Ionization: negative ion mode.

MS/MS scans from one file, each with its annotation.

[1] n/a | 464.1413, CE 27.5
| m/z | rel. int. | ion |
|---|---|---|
| 59.014 | 4 | C2H3O2- |
| 61.988 | 100 |  |
| 285.041 | 2 |  |
ID: Level 4: C18H26NO13-.

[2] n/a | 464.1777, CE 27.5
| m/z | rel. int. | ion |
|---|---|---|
| 59.014 | 25 | C2H3O2- |
| 61.988 | 100 |  |
| 71.014 | 2 |  |
| 135.046 | 2 |  |
ID: The ion is best explained as C19H30NO12-.

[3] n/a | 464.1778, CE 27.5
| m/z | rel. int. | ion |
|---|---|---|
| 57.034 | 6 | C3H5O- |
| 59.014 | 27 | C2H3O2- |
| 61.988 | 100 |  |
| 71.014 | 2 |  |
| 99.045 | 4 |  |
| 101.025 | 3 |  |
| 315.180 | 4 |  |
| 357.193 | 3 |  |
ID: Level 4: C19H30NO12-.

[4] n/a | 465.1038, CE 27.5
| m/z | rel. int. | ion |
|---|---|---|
| 71.014 | 6 | C3H3O2- |
| 108.022 | 76 | C6H4O2-• |
| 109.030 | 43 | C6H5O2- |
| 123.045 | 6 | C7H7O2- |
| 152.012 | 78 | C7H4O4-• |
| 153.020 | 38 | C7H5O4- |
| 167.035 | 15 | C8H7O4- |
| 297.062 | 7 | C13H13O8- |
| 315.073 | 6 | C13H15O9- |
| 465.104 | 100 | precursor |
ID: C21H21O12-; most likely C21H22O12 as [M-H]-. No structure assigned. Class: Tannins.
Candidates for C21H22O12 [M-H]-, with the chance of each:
0.30 COc1cc(C(=O)OCC2OC(Oc3ccc(O)c(C(=O)O)c3)C(O)C(O)C2O)ccc1O
0.05 COc1cc(C(=O)O)ccc1OC1OC(COC(=O)c2cc(O)ccc2O)C(O)C(O)C1O
0.65 not listed

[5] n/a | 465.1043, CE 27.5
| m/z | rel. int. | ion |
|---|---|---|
| 125.025 | 100 | C6H5O3- |
| 135.045 | 33 |  |
| 149.024 | 15 | C8H5O3- |
| 151.004 | 30 |  |
| 153.019 | 28 | C7H5O4- |
| 177.020 | 20 | C9H5O4- |
| 178.999 | 18 |  |
| 275.057 | 23 | C14H11O6- |
| 285.041 | 58 | C15H9O6- |
| 303.051 | 75 | C15H11O7- |
ID: Level 2: Taxifolin 7-glucoside | C21H22O12 | [M-H]- | O=C1c2c(O)cc(OC3OC(CO)C(O)C(O)C3O)cc2OC(c2ccc(O)c(O)c2)C1O Isomers are not excluded. Compound class: Phenylpropanoids and polyketides > Flavonoids.

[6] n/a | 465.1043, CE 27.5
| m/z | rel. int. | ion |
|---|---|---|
| 59.014 | 23 |  |
| 125.025 | 73 | C6H5O3- |
| 151.004 | 27 |  |
| 153.020 | 17 | C7H5O4- |
| 175.040 | 11 | C10H7O3- |
| 177.019 | 17 | C9H5O4- |
| 178.999 | 11 |  |
| 217.050 | 8 | C12H9O4- |
| 285.041 | 100 | C15H9O6- |
| 303.051 | 57 | C15H11O7- |
ID: [M-H]- of C21H22O12. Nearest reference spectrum Taxifolin 7-glucoside, c1(O)cc(OC2OC(CO)C(O)C(O)C2O)cc2c1C(=O)C(O)C(c1ccc(O)c(O)c1)O2; the fit is partial, so an isomer is as likely.

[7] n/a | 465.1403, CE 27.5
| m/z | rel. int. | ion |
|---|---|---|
| 108.022 | 100 | C6H4O2-• |
| 109.030 | 48 | C6H5O2- |
| 123.045 | 9 | C7H7O2- |
| 135.045 | 11 | C8H7O2- |
| 137.024 | 13 | C7H5O3- |
| 152.012 | 95 | C7H4O4-• |
| 153.020 | 42 | C7H5O4- |
| 167.035 | 16 | C8H7O4- |
| 285.041 | 8 | C15H9O6- |
| 297.062 | 8 | C13H13O8- |
ID: C22H25O11-; most likely C22H26O11 as [M-H]-. No structure assigned.
Candidates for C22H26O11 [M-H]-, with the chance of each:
0.13 COc1cc(CCOC2OC(COC(=O)c3ccc(O)c(O)c3)C(O)C(O)C2O)ccc1O (in silico)
0.04 COc1cc(C(=O)OCC2OC(OCCc3ccc(O)c(O)c3)C(O)C(O)C2O)ccc1O
0.03 COc1ccc(CCOC2OC(COC(=O)c3ccc(O)c(O)c3)C(O)C(O)C2O)cc1O (in silico)
0.80 not listed

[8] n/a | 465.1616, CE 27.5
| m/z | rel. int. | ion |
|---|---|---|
| 57.035 | 100 | C3H5O- |
| 59.014 | 85 | C2H3O2- |
| 71.014 | 4 | C3H3O2- |
| 99.045 | 77 | C5H7O2- |
| 101.025 | 18 | C4H5O3- |
| 125.025 | 30 | C6H5O3- |
| 135.046 | 15 | C8H7O2- |
| 240.042 | 5 |  |
| 241.050 | 13 | C14H9O4- |
| 285.041 | 21 |  |
ID: C19H29O13-; most likely C19H30O13 as [M-H]-. No structure assigned.

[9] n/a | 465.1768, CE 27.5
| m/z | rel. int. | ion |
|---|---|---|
| 59.014 | 25 | C2H3O2- |
| 135.045 | 50 | C8H7O2- |
| 163.077 | 37 | C10H11O2- |
| 175.113 | 12 | C12H15O- |
| 179.035 | 11 | C9H7O4- |
| 201.092 | 14 | C13H13O2- |
| 202.100 | 96 | C13H14O2-• |
| 217.124 | 100 | C14H17O2- |
| 261.113 | 73 | C15H17O4- |
| 465.176 | 54 | precursor |
ID: C23H29O10-; most likely C23H30O10 as [M-H]-. No structure assigned.

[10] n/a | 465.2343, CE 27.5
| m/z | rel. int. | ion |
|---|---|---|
| 59.014 | 100 | C2H3O2- |
| 61.988 | 16 |  |
| 71.014 | 41 | C3H3O2- |
| 89.024 | 52 | C3H5O3- |
| 101.025 | 19 | C4H5O3- |
| 119.035 | 22 | C4H7O4- |
| 135.045 | 20 | C8H7O2- |
| 149.097 | 20 | C10H13O- |
| 167.108 | 49 | C10H15O2- |
| 405.214 | 37 | C19H33O9- (loss of C2H4O2) |
ID: Composition C21H37O11-; not identified further.

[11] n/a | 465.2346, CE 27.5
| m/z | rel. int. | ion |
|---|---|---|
| 59.014 | 100 | C2H3O2- |
| 71.014 | 24 | C3H3O2- |
| 73.030 | 9 | C3H5O2- |
| 83.014 | 6 | C4H3O2- |
| 85.030 | 15 | C4H5O2- |
| 101.025 | 20 | C4H5O3- |
| 113.025 | 10 | C5H5O3- |
| 161.046 | 6 | C6H9O5- |
| 291.182 | 32 | C14H27O6- |
| 423.224 | 18 | C19H35O10- (loss of C2H2O) |
ID: Composition C21H37O11-; not identified further.

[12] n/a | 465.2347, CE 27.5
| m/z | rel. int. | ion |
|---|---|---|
| 59.014 | 100 | C2H3O2- |
| 61.988 | 14 |  |
| 69.103 | 10 |  |
| 71.014 | 20 | C3H3O2- |
| 89.025 | 15 | C3H5O3- |
| 101.025 | 15 | C4H5O3- |
| 113.025 | 10 | C5H5O3- |
| 125.024 | 13 | C6H5O3- |
| 285.042 | 12 |  |
| 405.213 | 41 | C19H33O9- (loss of C2H4O2) |
ID: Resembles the [M+HCOO]- spectrum of a known compound (CC(O)C=CC1(O)C(C)C(OC2OC(CO)C(O)C(O)C2O)C(O)CC1(C)C, m/z 451.2185); the precursor differs by +CH2. Formula C20H36O9, [M+HCOO]-. The formula is firmer than the structure.
